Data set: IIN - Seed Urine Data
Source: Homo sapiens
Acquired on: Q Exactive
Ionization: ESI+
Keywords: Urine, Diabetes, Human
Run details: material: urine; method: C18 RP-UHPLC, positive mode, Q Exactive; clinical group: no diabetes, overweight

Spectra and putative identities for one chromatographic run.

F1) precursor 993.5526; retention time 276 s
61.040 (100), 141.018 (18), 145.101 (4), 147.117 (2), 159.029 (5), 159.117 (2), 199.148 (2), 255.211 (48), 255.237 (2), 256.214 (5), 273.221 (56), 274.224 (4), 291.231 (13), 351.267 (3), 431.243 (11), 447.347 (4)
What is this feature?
Unassigned.

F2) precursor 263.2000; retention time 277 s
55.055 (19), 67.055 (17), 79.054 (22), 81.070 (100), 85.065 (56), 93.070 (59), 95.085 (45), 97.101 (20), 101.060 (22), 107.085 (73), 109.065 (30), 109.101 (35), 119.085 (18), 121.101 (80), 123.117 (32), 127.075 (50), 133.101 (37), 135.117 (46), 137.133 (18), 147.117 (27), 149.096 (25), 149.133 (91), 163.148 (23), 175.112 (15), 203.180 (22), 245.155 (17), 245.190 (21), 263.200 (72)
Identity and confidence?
Composition C17H27O2+; not identified further. Estimated probability 1.00.
Peaks:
- 55.055 = C4H7+
- 67.055 = C5H7+ (C12H20O2 lost)
- 79.054 = C6H7+ (C11H20O2 lost)
- 81.070 = C6H9+ (C11H18O2 lost)
- 85.065 = C5H9O+ (C12H18O lost)
- 93.070 = C7H9+ (C10H18O2 lost)
- 95.085 = C7H11+ (C10H16O2 lost)
- 97.101 = C7H13+ (C10H14O2 lost)
- 101.060 = C5H9O2+ (C12H18 lost)
- 107.085 = C8H11+ (C9H16O2 lost)
- 109.065 = C7H9O+ (C10H18O lost)
- 109.101 = C8H13+ (C9H14O2 lost)
- 119.085 = C9H11+ (C8H16O2 lost)
- 121.101 = C9H13+ (C8H14O2 lost)
- 123.117 = C9H15+ (C8H12O2 lost)
- 127.075 = C7H11O2+ (C10H16 lost)
- 133.101 = C10H13+ (C7H14O2 lost)
- 135.117 = C10H15+ (C7H12O2 lost)
- 137.133 = C10H17+ (C7H10O2 lost)
- 147.117 = C11H15+ (C6H12O2 lost)
- 149.096 = C10H13O+ (C7H14O lost)
- 149.133 = C11H17+ (C6H10O2 lost)
- 163.148 = C12H19+ (C5H8O2 lost)
- 175.112 = C12H15O+ (C5H12O lost)
- 203.180 = C15H23+ (C2H4O2 lost)
- 245.190 = C17H25O+ (H2O lost)
- 263.200 = precursor

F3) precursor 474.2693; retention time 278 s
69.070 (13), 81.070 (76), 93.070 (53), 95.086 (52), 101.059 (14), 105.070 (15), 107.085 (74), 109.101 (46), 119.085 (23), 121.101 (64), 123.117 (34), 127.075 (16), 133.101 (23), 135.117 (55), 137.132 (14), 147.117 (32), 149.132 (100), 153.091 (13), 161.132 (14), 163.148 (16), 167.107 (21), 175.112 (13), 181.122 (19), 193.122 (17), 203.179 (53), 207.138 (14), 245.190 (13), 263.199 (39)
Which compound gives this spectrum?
Ion C23H40NO9+, likely [M+NH4]+ of C23H36O9; structure open. Estimated probability 0.95.
Peaks:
- 69.070 = C5H9+
- 81.070 = C6H9+
- 93.070 = C7H9+
- 95.086 = C7H11+
- 101.059 = C5H9O2+
- 105.070 = C8H9+
- 107.085 = C8H11+
- 109.101 = C8H13+
- 119.085 = C9H11+
- 121.101 = C9H13+
- 123.117 = C9H15+
- 127.075 = C7H11O2+
- 133.101 = C10H13+
- 135.117 = C10H15+
- 137.132 = C10H17+
- 147.117 = C11H15+
- 149.132 = C11H17+
- 153.091 = C9H13O2+
- 161.132 = C12H17+
- 163.148 = C12H19+
- 167.107 = C10H15O2+
- 175.112 = C12H15O+
- 181.122 = C11H17O2+
- 193.122 = C12H17O2+
- 203.179 = C15H23+
- 207.138 = C13H19O2+
- 245.190 = C17H25O+
- 263.199 = C17H27O2+

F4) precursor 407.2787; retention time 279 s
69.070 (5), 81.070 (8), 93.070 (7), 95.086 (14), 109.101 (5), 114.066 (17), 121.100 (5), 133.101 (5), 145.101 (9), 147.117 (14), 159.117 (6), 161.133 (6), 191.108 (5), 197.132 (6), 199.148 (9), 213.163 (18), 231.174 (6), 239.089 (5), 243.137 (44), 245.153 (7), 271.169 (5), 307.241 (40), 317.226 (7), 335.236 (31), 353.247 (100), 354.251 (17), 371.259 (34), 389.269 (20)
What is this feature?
C24H38O5, [M+H]+: 3-alpha-7-beta-12-keto or an isomer (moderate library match). CC(CCC(=O)O)C1CCC2C3C(O)CC4CC(O)CCC4(C)C3CC(=O)C12C. Belongs to Steroids and steroid derivatives.
Peaks:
- 81.070 = C6H9+
- 93.070 = C7H9+
- 95.086 = C7H11+
- 109.101 = C8H13+
- 121.100 = C9H13+
- 133.101 = C10H13+
- 145.101 = C11H13+
- 147.117 = C11H15+
- 159.117 = C12H15+
- 161.133 = C12H17+
- 197.132 = C15H17+
- 199.148 = C15H19+
- 213.163 = C16H21+ (C8H18O5 lost)
- 231.174 = C16H23O+ (C8H16O4 lost)
- 245.153 = C16H21O2+ (C8H18O3 lost)
- 307.241 = C23H31+ (CH8O5 lost)
- 317.226 = C24H29+ (H10O5 lost)
- 335.236 = C24H31O+ (H8O4 lost)
- 353.247 = C24H33O2+ (3 H2O lost)
- 371.259 = C24H35O3+ (2 H2O lost)
- 389.269 = C24H37O4+ (H2O lost)

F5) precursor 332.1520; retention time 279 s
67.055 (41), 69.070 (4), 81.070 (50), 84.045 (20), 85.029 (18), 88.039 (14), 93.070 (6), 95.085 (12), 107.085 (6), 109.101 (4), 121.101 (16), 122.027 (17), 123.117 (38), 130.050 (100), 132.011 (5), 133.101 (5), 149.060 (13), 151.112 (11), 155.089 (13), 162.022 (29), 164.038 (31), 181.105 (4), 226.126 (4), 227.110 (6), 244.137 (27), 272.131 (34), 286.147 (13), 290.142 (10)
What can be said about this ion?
Ion C15H26NO5S+, likely [M+H]+ of C15H25NO5S; structure open. Likely class: Carboxylic acids and derivatives. Estimated probability 0.95.
Peaks:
- 67.055 = C5H7+
- 69.070 = C5H9+
- 81.070 = C6H9+
- 84.045 = C4H6NO+
- 85.029 = C4H5O2+
- 88.039 = C3H6NO2+
- 93.070 = C7H9+
- 95.085 = C7H11+
- 107.085 = C8H11+
- 109.101 = C8H13+
- 121.101 = C9H13+
- 122.027 = C3H8NO2S+
- 123.117 = C9H15+
- 130.050 = C5H8NO3+
- 132.011 = C4H6NO2S+
- 133.101 = C10H13+ (C5H13NO5S lost)
- 149.060 = C9H9O2+ (C6H17NO3S lost)
- 151.112 = C10H15O+ (C5H11NO4S lost)
- 155.089 = C9H15S+ (C6H11NO5 lost)
- 162.022 = C5H8NO3S+ (C10H18O2 lost)
- 164.038 = C5H10NO3S+ (C10H16O2 lost)
- 181.105 = C11H17S+ (C4H9NO5 lost)
- 226.126 = C12H20NOS+ (C3H6O4 lost)
- 227.110 = C12H19O2S+ (C3H7NO3 lost)
- 244.137 = C12H22NO2S+ (C3H4O3 lost)
- 272.131 = C13H22NO3S+ (C2H4O2 lost)
- 286.147 = C14H24NO3S+ (CH2O2 lost)
- 290.142 = C13H24NO4S+ (C2H2O lost)

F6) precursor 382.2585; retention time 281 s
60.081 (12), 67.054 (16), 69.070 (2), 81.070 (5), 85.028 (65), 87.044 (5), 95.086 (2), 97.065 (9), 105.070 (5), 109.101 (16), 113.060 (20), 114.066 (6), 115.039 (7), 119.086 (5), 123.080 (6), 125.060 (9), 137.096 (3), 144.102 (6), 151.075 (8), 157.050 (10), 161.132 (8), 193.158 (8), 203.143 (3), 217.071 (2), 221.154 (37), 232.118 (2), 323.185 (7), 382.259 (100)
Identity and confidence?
[M+H]+ of CAR 14:3;O, C21H35NO5 (rule-based lipid annotation).
Peaks:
- 60.081 = C3H10N+
- 67.054 = C5H7+
- 81.070 = C6H9+
- 85.028 = C4H5O2+
- 87.044 = C4H7O2+
- 97.065 = C6H9O+
- 105.070 = C8H9+
- 109.101 = C8H13+
- 113.060 = C6H9O2+
- 115.039 = C5H7O3+
- 119.086 = C9H11+
- 123.080 = C8H11O+
- 125.060 = C7H9O2+
- 144.102 = C7H14NO2+
- 151.075 = C9H11O2+
- 157.050 = C7H9O4+
- 161.132 = C12H17+
- 193.158 = C13H21O+ (C8H15NO4 lost)
- 203.143 = C14H19O+ (C7H17NO4 lost)
- 221.154 = C14H21O2+ (C7H15NO3 lost)
- 323.185 = C18H27O5+ (C3H9N lost)
- 382.259 = precursor

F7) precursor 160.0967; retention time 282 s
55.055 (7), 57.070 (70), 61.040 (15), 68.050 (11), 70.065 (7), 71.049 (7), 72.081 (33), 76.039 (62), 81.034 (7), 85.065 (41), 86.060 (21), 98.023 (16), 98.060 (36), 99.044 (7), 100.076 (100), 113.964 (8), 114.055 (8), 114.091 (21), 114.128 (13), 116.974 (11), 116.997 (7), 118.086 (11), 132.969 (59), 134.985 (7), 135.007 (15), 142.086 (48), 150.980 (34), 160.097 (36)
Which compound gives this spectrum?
Ion C7H14NO3+, likely [M+H]+ of C7H13NO3; structure open. Estimated probability 0.99.
Peaks:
- 55.055 = C4H7+ (C3H7NO3 lost)
- 57.070 = C4H9+ (C3H5NO3 lost)
- 68.050 = C4H6N+ (C3H8O3 lost)
- 70.065 = C4H8N+ (C3H6O3 lost)
- 71.049 = C4H7O+ (C3H7NO2 lost)
- 72.081 = C4H10N+ (C3H4O3 lost)
- 76.039 = C2H6NO2+ (C5H8O lost)
- 81.034 = C5H5O+ (C2H9NO2 lost)
- 85.065 = C5H9O+ (C2H5NO2 lost)
- 86.060 = C4H8NO+ (C3H6O2 lost)
- 98.023 = C4H4NO2+ (C3H10O lost)
- 98.060 = C5H8NO+ (C2H6O2 lost)
- 99.044 = C5H7O2+ (C2H7NO lost)
- 100.076 = C5H10NO+ (C2H4O2 lost)
- 114.055 = C5H8NO2+ (C2H6O lost)
- 114.091 = C6H12NO+ (CH2O2 lost)
- 118.086 = C5H12NO2+ (C2H2O lost)
- 142.086 = C7H12NO2+ (H2O lost)
- 160.097 = precursor
Chance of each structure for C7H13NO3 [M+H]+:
- Gly-C5:0, CCCCC(=O)NCC(=O)O, p=0.07
- Isovalerylglycine, CC(C)CC(=O)NCC(=O)O, p=0.04
- 2-methylbutyrylglycine, CCC(C)C(=O)NCC(=O)O, p=0.03
- not listed, p=0.86

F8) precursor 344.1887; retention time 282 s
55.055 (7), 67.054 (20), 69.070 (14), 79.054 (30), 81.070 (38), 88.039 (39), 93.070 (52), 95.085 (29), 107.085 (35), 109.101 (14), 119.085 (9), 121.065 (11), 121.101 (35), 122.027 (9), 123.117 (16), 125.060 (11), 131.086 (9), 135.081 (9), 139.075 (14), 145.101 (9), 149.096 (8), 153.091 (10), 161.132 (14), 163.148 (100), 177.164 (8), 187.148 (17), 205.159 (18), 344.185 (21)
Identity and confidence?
Tentative composition C17H30NO4S+. Estimated probability 0.88.
Peaks:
- 55.055 = C4H7+
- 67.054 = C5H7+
- 69.070 = C5H9+
- 79.054 = C6H7+
- 81.070 = C6H9+
- 88.039 = C3H6NO2+
- 93.070 = C7H9+
- 95.085 = C7H11+
- 107.085 = C8H11+
- 109.101 = C8H13+
- 119.085 = C9H11+
- 121.065 = C8H9O+
- 121.101 = C9H13+
- 122.027 = C3H8NO2S+
- 123.117 = C9H15+
- 125.060 = C7H9O2+
- 131.086 = C10H11+
- 135.081 = C9H11O+
- 139.075 = C8H11O2+
- 145.101 = C11H13+ (C6H17NO4S lost)
- 149.096 = C10H13O+ (C7H17NO3S lost)
- 153.091 = C9H13O2+ (C8H17NO2S lost)
- 161.132 = C12H17+ (C5H13NO4S lost)
- 163.148 = C12H19+ (C5H11NO4S lost)
- 177.164 = C13H21+ (C4H9NO4S lost)
- 187.148 = C14H19+ (C3H11NO4S lost)
- 205.159 = C14H21O+ (C3H9NO3S lost)
- 344.185 = precursor
